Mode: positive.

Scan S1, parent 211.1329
121.1011  100
151.1117  65 C10H15O+ (loss of C2H4O2)
133.1011  48
121.0647  39 C8H9O+ (loss of C4H10O2)
123.1167  32 C9H15+ (loss of C3H4O3)
107.0854  30 C8H11+
161.0960  25 C11H13O+ (loss of CH6O2)
179.1065  18 C11H15O2+ (loss of CH4O)
95.0855  17 C7H11+
193.1221  15 C12H17O2+ (loss of H2O)
99.0440  12 C5H7O2+
109.1011  12 C8H13+
105.0698  11 C8H9+
211.1314  10 C12H19O3+ (precursor)
123.0803  10 C8H11O+ (loss of C4H8O2)
93.0698  10 C7H9+
109.0647  9 C7H9O+
175.1117  9 C12H15O+ (loss of 2 H2O)
Call: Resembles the [M+H]+ spectrum of Walleminone (C=C1CC(O)C(O)C(C)C(=O)CC2C1CC2(C)C, m/z 253.1798); the precursor differs by -C3H6. So [M+H]+ of C12H18O3. Treat the relationship as a lead only. Observed at 7.5 min.

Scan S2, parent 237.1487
237.1480  100 C14H21O3+ (precursor)
219.1378  44 C14H19O2+ (loss of H2O)
179.1064  38 C11H15O2+ (loss of C3H6O)
107.0854  35 C8H11+
191.1428  31 C13H19O+ (loss of CH2O2)
177.1274  30 C12H17O+ (loss of C2H4O2)
121.1010  29
219.1021  28
159.1168  28 C12H15+ (loss of C2H6O3)
173.1324  27 C13H17+ (loss of CH2O2 + H2O)
93.0698  27 C7H9+
133.1010  26
81.0700  24 C6H9+
119.0855  24 C9H11+
95.0855  24 C7H11+
135.0803  22 C9H11O+
145.1012  21 C11H13+ (loss of C3H8O3)
177.0909  20 C11H13O2+ (loss of C3H8O)
Call: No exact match. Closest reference: Walleminone, C=C1CC(O)C(O)C(C)C(=O)CC2C1CC2(C)C ([M+H-H2O]+ 235.1693), shifted by +1.9793 (+O -CH2). That gives C14H21O3+. The formula is firmer than the structure. Observed at 7.6 min.

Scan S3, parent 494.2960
99.0804  100 C6H11O+
201.1635  99 C15H21+
81.0700  91 C6H9+
339.2165  78
297.2058  68 C17H29O4+
95.0854  67 C7H11+
85.0648  61 C5H9O+
279.1953  54
119.0854  39 C9H11+
325.2008  39
229.1586  38 C16H21O+
357.2269  38 C19H33O6+
121.1010  38
247.1691  37 C16H23O2+
101.0596  36 C5H9O2+
135.1166  31 C10H15+
105.0698  30 C8H9+
145.1010  30 C11H13+
Call: Likely formula C23H40O10 ([M+NH4]+, ion C23H44NO10+). Observed at 7.7 min.

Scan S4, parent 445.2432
95.0855  100 C7H11+
81.0700  78 C6H9+
121.1011  61
201.1636  49 C15H21+
119.0855  46 C9H11+
107.0855  45 C8H11+
145.1010  44 C11H13+
99.0805  41 C6H11O+
325.2025  40
133.1011  39
93.0699  39 C7H9+
163.1118  38 C11H15O+
85.0649  38 C5H9O+
159.1167  36 C12H15+
131.0854  34 C10H11+
109.1012  34 C8H13+
427.2135  33
151.0753  33 C9H11O2+
Call: The ion is C22H37O9+. Observed at 7.7 min.

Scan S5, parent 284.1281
91.0542  100 C7H7+
131.0490  94 C9H7O+
181.1009  80 C14H13+
166.0776  31 C13H10+•
103.0541  30 C8H7+
107.0490  26 C7H7O+
179.0853  21 C14H11+
136.0755  18 C8H10NO+
224.1069  12 C15H14NO+ (loss of C2H4O2)
165.0697  11 C13H9+
115.0541  11 C9H7+
242.1174  11 C15H16NO2+ (loss of C2H2O)
94.0651  9 C6H8N+
106.0650  8 C7H8N+
79.0543  6 C6H7+
196.1118  6 C14H14N+ (loss of C3H4O3)
153.0697  4
123.0803  3
Call: Likely formula C17H17NO3 ([M+H]+, ion C17H18NO3+). Observed at 7.7 min.

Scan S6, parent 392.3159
392.3157  100 C24H42NO3+ (precursor)
104.0705  49 C4H10NO2+
172.1330  48 C9H18NO2+
109.1011  16 C8H13+
147.1167  16 C11H15+
95.0855  16 C7H11+
107.0854  12 C8H11+
87.0441  11 C4H7O2+
81.0700  11 C6H9+
133.1011  10
119.0855  9 C9H11+
123.1167  9 C9H15+
105.0698  9 C8H9+
121.1011  8
203.1793  8 C15H23+
139.1116  7 C9H15O+
93.0699  6 C7H9+
161.1324  6 C12H17+
Call: The ion is C24H42NO3+. Observed at 7.8 min.

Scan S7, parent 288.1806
76.0395  100 C2H6NO2+
149.1324  82 C11H17+
228.1959  40
81.0700  39 C6H9+
177.1273  33 C12H17O+
95.0855  32 C7H11+
93.0698  31 C7H9+
167.1430  24 C11H19O+
107.0854  23 C8H11+
270.1724  23
109.1011  22 C8H13+
83.0857  19 C6H11+
242.1767  17
288.1848  16
247.1322  15
121.1011  13
155.1431  11 C10H19O+
79.0544  10 C6H7+
Call: Likely formula C14H25NO5 ([M+H]+, ion C14H26NO5+). Observed at 7.8 min.

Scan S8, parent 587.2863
465.2257  100
587.2868  17 C33H39N4O6+ (precursor)
450.2022  11 C25H28N3O5+
242.1414  7
333.1833  5
392.1974  3
406.2130  3
337.1422  3
286.1306  3
464.2180  3
301.1546  2
Call: Likely formula C33H38N4O6 ([M+H]+, ion C33H39N4O6+). Observed at 7.8 min.
Candidates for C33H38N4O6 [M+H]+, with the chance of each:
- C=CC1=C(C)C(Cc2[nH]c(C=c3[nH]c(=CC4=NC(=O)C(C)C4=CC)c(C)c3CCC(=O)O)c(CCC(=O)O)c2C)NC1=O: 0.30
- not listed: 0.70

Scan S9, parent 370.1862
279.1226  100 C15H19O5+ (loss of C3H9NO2)
136.0617  37
261.1121  26 C15H17O4+
189.1273  16 C13H17O+
215.1067  10
233.1172  7 C14H17O3+
243.1015  6 C15H15O3+
171.1167  5 C13H15+
159.1167  5 C12H15+
187.1116  4
161.0960  3
133.1011  2
119.0854  2
109.1011  2
107.0854  2
Call: Likely formula C18H24O7 ([M+NH4]+, ion C18H28NO7+). Observed at 7.8 min.

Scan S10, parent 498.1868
396.1552  100 C21H22N3O5+
498.1861  68 C25H28N3O8+ (precursor)
438.1656  33 C23H24N3O6+ (loss of C2H4O2)
466.1604  28 C24H24N3O7+ (loss of CH4O)
424.1501  23 C22H22N3O6+ (loss of C3H6O2)
456.1759  16 C23H26N3O7+ (loss of C2H2O)
378.1447  15 C21H20N3O4+
287.1387  9 C16H19N2O3+
269.1285  8 C16H17N2O2+
406.1391  8 C22H20N3O5+ (loss of C3H8O3)
285.1231  6 C16H17N2O3+
380.1598  5 C21H22N3O4+
286.1314  5
379.1273  4
123.0802  4
336.1348  4
350.1490  4
289.0820  4
Call: Likely formula C25H27N3O8 ([M+H]+, ion C25H28N3O8+). Observed at 7.9 min.

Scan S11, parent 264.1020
264.1019  100 C17H14NO2+ (precursor)
130.0651  56 C9H8N+
107.0491  44 C7H7O+
236.1070  40 C16H14NO+ (loss of CO)
246.0915  18 C17H12NO+ (loss of H2O)
158.0600  13 C10H8NO+
147.0439  11 C9H7O2+
119.0491  8 C8H7O+
218.0968  7 C16H12N+ (loss of CH2O2)
99.0440  4 C5H7O2+
249.0783  4
246.1553  3
247.1327  3
221.0836  3
229.1223  3
118.0649  2 C8H8N+
143.0732  2
234.0914  2 C16H12NO+ (loss of CH2O)
Call: Likely formula C17H13NO2 ([M+H]+, ion C17H14NO2+). Observed at 7.9 min.

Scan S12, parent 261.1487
261.1484  100 C16H21O3+ (precursor)
201.1272  51 C14H17O+ (loss of C2H4O2)
243.1380  39 C16H19O2+ (loss of H2O)
215.1431  38 C15H19O+ (loss of CH2O2)
119.0855  31 C9H11+
173.1324  28 C13H17+ (loss of C3H4O3)
145.1011  26 C11H13+
133.1011  23
159.0805  23 C11H11O+
159.1168  22 C12H15+
173.0961  22 C12H13O+ (loss of C4H8O2)
147.0803  21 C10H11O+
97.0284  19 C5H5O2+
243.1015  19
233.1533  19 C15H21O2+ (loss of CO)
105.0698  18 C8H9+
109.1012  18 C8H13+
93.0699  18 C7H9+
Call: The ion is C16H21O3+. Observed at 7.9 min.

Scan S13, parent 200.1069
155.0854  100 C12H11+ (loss of CH3NO)
183.0803  67 C13H11O+ (loss of NH3)
117.0698  53 C9H9+ (loss of C4H5NO)
91.0542  40 C7H7+
157.1011  20 C12H13+ (loss of HNCO)
129.0698  17 C10H9+ (loss of C3H5NO)
165.0698  12 C13H9+ (loss of H2O + NH3)
115.0542  8 C9H7+ (loss of C4H7NO)
132.0807  8 C9H10N+ (loss of C4H4O)
79.0544  8 C6H7+
141.0697  7 C11H9+ (loss of C2H5NO)
153.0698  7 C12H9+ (loss of CH5NO)
96.0444  6 C5H6NO+
200.1066  5 C13H14NO+ (precursor)
93.0698  5 C7H9+
172.0756  4 C11H10NO+ (loss of C2H4)
95.0491  3
100.1121  3
Call: The ion is C13H14NO+. Observed at 8.0 min.

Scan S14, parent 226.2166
226.2164  100 C14H28NO+ (precursor)
196.2059  21 C13H26N+ (loss of CH2O)
208.2061  15 C14H26N+ (loss of H2O)
95.0855  11 C7H11+
208.1418  9
81.0700  9 C6H9+
93.0698  8 C7H9+
83.0856  7 C6H11+
109.1011  7 C8H13+
79.0544  7 C6H7+
121.1012  6
107.0853  6 C8H11+
180.1103  5
99.0440  4
122.1043  4
82.0653  4 C5H8N+
97.1011  3 C7H13+
108.0887  3
Call: The ion is C14H28NO+. Observed at 8.0 min.

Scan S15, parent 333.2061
333.2058  100 C20H29O4+ (precursor)
315.1957  63 C20H27O3+ (loss of H2O)
109.1012  49 C8H13+
187.1116  37 C13H15O+
315.1590  36
107.0855  36 C8H11+
175.1117  35 C12H15O+
95.0856  35 C7H11+
119.0855  35 C9H11+
145.1012  32 C11H13+
121.1012  31
81.0700  31 C6H9+
133.1011  29
297.1848  28 C20H25O2+ (loss of 2 H2O)
135.0804  27 C9H11O+
109.0648  27
173.0962  27 C12H13O+
93.0699  27 C7H9+
Call: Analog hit: 12,15-dihydroxy-7-methyl-8-oxabicyclo[11.3.0]hexadeca-2,10-dien-9-one | CC1CCCC=CC2CC(O)CC2C(O)C=CC(=O)O1 | [M+H-H2O]+ | delta +70.0419 | +C4H6O. Ion formula C20H29O4+. The scaffold is a hypothesis. Observed at 8.0 min.

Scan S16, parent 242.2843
242.2841  100 C16H36N+ (precursor)
142.1589  10 C9H20N+
186.2215  6 C12H28N+ (loss of C4H8)
184.2058  3 C12H26N+ (loss of C4H10)
224.2374  3
224.1644  3
100.1121  1 C6H14N+
206.1538  1
130.1589  1 C8H20N+
109.1012  1
207.1381  1
95.0854  1
Call: C16H36N, seen as [M]+; assigned to Tetrabutylammonium, CCCC[N+](CCCC)(CCCC)CCCC. Class: Organonitrogen compounds. Observed at 8.0 min.
Candidates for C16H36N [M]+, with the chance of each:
- Tetrabutylammonium, CCCC[N+](CCCC)(CCCC)CCCC: 0.92
- not listed: 0.08

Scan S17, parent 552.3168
499.2696  100 C29H39O7+ (loss of 2 H2O + NH3)
552.3165  63 C29H46NO9+ (precursor)
481.2586  60 C29H37O6+ (loss of H9NO3)
453.2643  22 C28H37O5+ (loss of CH9NO4)
517.2839  19
435.2545  8
439.2505  7
107.0855  5 C8H11+
417.2441  5
159.1169  5 C12H15+
119.0855  5 C9H11+
463.2485  4 C29H35O5+ (loss of H11NO4)
189.1275  4 C13H17O+
121.1012  4
149.0959  4 C10H13O+
95.0856  4
145.1013  4
95.0492  4
Call: Likely formula C29H42O9 ([M+NH4]+, ion C29H46NO9+). Observed at 8.1 min.

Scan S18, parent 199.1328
111.0440  100 C6H7O2+ (loss of C5H12O)
158.1539  58
181.1221  41 C11H17O2+ (loss of H2O)
163.1116  28 C11H15O+ (loss of 2 H2O)
135.1167  25 C10H15+ (loss of CH2O2 + H2O)
145.1011  22 C11H13+ (loss of 3 H2O)
125.0596  22 C7H9O2+ (loss of C4H10O)
107.0855  16 C8H11+ (loss of C3H8O3)
135.0803  15 C9H11O+ (loss of C2H8O2)
95.0855  10 C7H11+
93.0699  9 C7H9+
153.1272  7 C10H17O+ (loss of CH2O2)
102.0913  6
83.0493  5 C5H7O+
139.0752  5 C8H11O2+ (loss of C3H8O)
85.0649  5 C5H9O+
81.0700  4 C6H9+
121.1011  4
Call: Likely formula C11H18O3 ([M+H]+, ion C11H19O3+). Observed at 8.1 min.

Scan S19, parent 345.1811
135.0803  100 C9H11O+
234.1125  50 C13H16NO3+
173.0960  8 C12H13O+
107.0491  4 C7H7O+
161.0960  4 C11H13O+
327.1587  4
327.1957  3
109.1012  3
147.0804  3
95.0855  3
145.1011  3
107.0855  3
119.0855  2
285.1485  2
95.0491  2
81.0701  2
133.1011  2
93.0698  2
Call: The ion is C19H25N2O4+. Observed at 8.2 min.

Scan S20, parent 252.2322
252.2320  100 C16H30NO+ (precursor)
220.2059  90 C15H26N+ (loss of CH4O)
194.1901  14 C13H24N+ (loss of C3H6O)
108.0806  4
234.1484  3
Call: The ion is C16H30NO+. Observed at 8.2 min.

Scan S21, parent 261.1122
189.0545  100 C11H9O3+ (loss of C4H8O)
261.1124  66 C15H17O4+ (precursor)
215.1069  59 C14H15O2+ (loss of CH2O2)
243.1014  41 C15H15O3+ (loss of H2O)
243.1379  37
215.1424  29
175.0753  29 C11H11O2+ (loss of C4H6O2)
187.1116  26 C13H15O+ (loss of C2H2O3)
159.1169  24 C12H15+
145.1011  24 C11H13+
173.0960  21 C12H13O+ (loss of C3H4O3)
173.1328  21 C13H17+ (loss of C2O4)
161.0960  21 C11H13O+
107.0855  19 C8H11+
201.1280  19
119.0855  18 C9H11+
153.0548  17 C8H9O3+
201.0908  17 C13H13O2+ (loss of C2H4O2)
Call: The ion is C15H17O4+. Class: Coumarins and derivatives. Observed at 8.2 min.

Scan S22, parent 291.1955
291.1953  100 C18H27O3+ (precursor)
233.1535  94 C15H21O2+ (loss of C3H6O)
273.1848  90 C18H25O2+ (loss of H2O)
215.1430  70 C15H19O+ (loss of C3H8O2)
109.1011  56 C8H13+
95.0855  53 C7H11+
107.0855  51 C8H11+
151.0753  48 C9H11O2+
189.1272  47 C13H17O+
135.0803  42 C9H11O+
95.0491  41 C6H7O+
81.0700  40 C6H9+
119.0855  40 C9H11+
145.1011  39 C11H13+
121.1011  38
109.0647  36 C7H9O+
93.0698  36 C7H9+
171.1167  34 C13H15+
Call: Level 3: related to the [M+H-2H2O]+ ion of Dihydroartemisinin, CC1CCC2C(C)C(O)OC3OC4(C)CCC1C32OO4, with +C3H6 (+42.0470 Da). That gives C18H27O3+. The link is tentative. Observed at 8.3 min.

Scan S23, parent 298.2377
100.0757  100 C5H10NO+
182.1539  58 C11H20NO+
238.2165  49 C15H28NO+ (loss of C2H4O2)
81.0700  26 C6H9+
140.1433  13 C9H18N+
280.2269  12 C17H30NO2+ (loss of H2O)
123.1167  9 C9H15+
220.2060  8 C15H26N+ (loss of C2H6O3)
101.0597  6 C5H9O2+
99.0804  5 C6H11O+
263.1643  5
298.2378  5 C17H32NO3+ (precursor)
116.0705  5 C5H10NO2+
221.1900  4 C15H25O+ (loss of C2H7NO2)
256.2270  4
203.1794  3
121.0648  3
85.0649  3
Call: The ion is C17H32NO3+. Observed at 8.3 min.

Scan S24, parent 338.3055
338.3058  100 C21H40NO2+ (precursor)
268.2271  51 C16H30NO2+ (loss of C5H10)
138.1276  49 C9H16N+
168.1382  41 C10H18NO+
238.2164  28 C15H28NO+
270.2428  25 C16H32NO2+ (loss of C5H8)
303.1592  24
85.0649  23 C5H9O+
257.1725  22
321.1698  21
264.1231  20
109.1011  19 C8H13+
84.0808  18 C5H10N+
114.0914  18 C6H12NO+
303.1958  18
95.0855  16 C7H11+
107.0854  16 C8H11+
254.2119  16 C15H28NO2+ (loss of C6H12)
Call: The ion is C21H40NO2+. Observed at 8.4 min.

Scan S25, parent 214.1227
214.1224  100 C14H16NO+ (precursor)
199.0990  51 C13H13NO+•
185.0834  16 C12H11NO+•
186.1274  11 C13H16N+ (loss of CO)
184.0755  10 C12H10NO+ (loss of C2H6)
171.1041  9 C12H13N+•
146.0599  8 C9H8NO+ (loss of C5H8)
195.9755  8
157.1012  6 C12H13+ (loss of C2H3NO)
198.0909  6 C13H12NO+ (loss of CH4)
159.0678  5
160.0756  5 C10H10NO+ (loss of C4H6)
172.0753  5 C11H10NO+ (loss of C3H6)
134.0600  4 C8H8NO+ (loss of C6H8)
186.0917  4 C12H12NO+ (loss of C2H4)
142.0778  4
144.0802  3 C10H10N+ (loss of C4H6O)
122.0600  3 C7H8NO+ (loss of C7H8)
Call: The ion is C14H16NO+. Observed at 8.4 min.

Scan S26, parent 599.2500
240.1257  100 C15H16N2O+•
285.1233  32 C16H17N2O3+
267.1126  29 C16H15N2O2+
581.2380  22 C33H33N4O6+ (loss of H2O)
241.1343  18 C15H17N2O+
341.1130  11 C18H17N2O5+
313.1187  8 C17H17N2O4+
225.1029  5 C14H13N2O+
95.0855  5 C7H11+
264.0652  5 C16H10NO3+
107.0855  5 C8H11+
254.1052  4
119.0857  4
109.1013  4
81.0701  4
145.1012  4
109.0648  4
121.1013  3
Call: Likely formula C33H34N4O7 ([M+H]+, ion C33H35N4O7+). Class: Tetrapyrroles and derivatives. Observed at 8.4 min.
Candidates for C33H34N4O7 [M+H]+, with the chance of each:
- C=CC1=C(C)C(=Cc2[nH]c(C(=O)c3[nH]c(C=C4NC(=O)C(C)=C4CCC(=O)O)c(CCC(=O)O)c3C)c(C)c2C=C)NC1=O: 0.07
- C=CC1=C(C)C(=O)NC1=Cc1[nH]c(C(=O)c2[nH]c(C=C3NC(=O)C(C)=C3CCC(=O)O)c(CCC(=O)O)c2C)c(C=C)c1C: 0.07
- C=CC1=C(C)C(=Cc2[nH]c(C(=O)c3[nH]c(C=C4NC(=O)C(C)=C4C=C)c(C)c3CCC(=O)O)c(CCC(=O)O)c2C)NC1=O: 0.03
- not listed: 0.83

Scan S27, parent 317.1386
133.1010  100
97.0284  96 C5H5O2+
202.0986  36 C13H14O2+•
299.2007  24
317.1372  24 C18H21O5+ (precursor)
299.1643  22
109.1011  20 C8H13+
95.0854  19 C7H11+
107.0854  19 C8H11+
145.1010  18 C11H13+
201.0907  17 C13H13O2+
105.0698  17 C8H9+
81.0700  16 C6H9+
121.1011  16
131.0854  16 C10H11+
159.1166  16 C12H15+
171.1167  15 C13H15+
119.0854  15 C9H11+
Call: The ion is C18H21O5+. Observed at 8.5 min.

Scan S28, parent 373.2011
373.2006  100 C22H29O5+ (precursor)
248.1406  31 C15H20O3+•
153.0909  28 C9H13O2+
355.1909  23 C22H27O4+ (loss of H2O)
159.0804  20 C11H11O+
107.0855  19 C8H11+
201.0908  18 C13H13O2+
195.1015  17 C11H15O3+
161.0961  15 C11H13O+
131.0854  13 C10H11+
165.0909  13 C10H13O2+
187.0753  12 C12H11O2+
327.1960  12 C21H27O3+ (loss of CH2O2)
93.0699  12 C7H9+
133.1011  12
105.0699  12 C8H9+
81.0700  12 C6H9+
119.0855  12 C9H11+
Call: The ion is C22H29O5+. Observed at 8.5 min.

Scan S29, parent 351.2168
109.1012  100 C8H13+
167.0703  92 C9H11O3+
99.0440  80 C5H7O2+
333.2058  52 C20H29O4+ (loss of H2O)
107.0854  45 C8H11+
149.0597  44 C9H9O2+
95.0855  42 C7H11+
315.1950  41 C20H27O3+ (loss of 2 H2O)
121.1011  40
123.0803  37 C8H11O+
119.0854  36 C9H11+
137.0961  35 C9H13O+
93.0698  34 C7H9+
81.0700  34 C6H9+
145.1012  33 C11H13+
109.0648  32 C7H9O+
151.1116  32 C10H15O+
135.0802  29 C9H11O+
Call: The ion is C20H31O5+. Observed at 8.5 min.

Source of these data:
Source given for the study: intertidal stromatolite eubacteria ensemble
MS platform: Q Exactive
Setting: stromatolite barrage pool
Method: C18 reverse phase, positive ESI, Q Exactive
Site: S8
Material: pool water (dissolved organic matter)
Title: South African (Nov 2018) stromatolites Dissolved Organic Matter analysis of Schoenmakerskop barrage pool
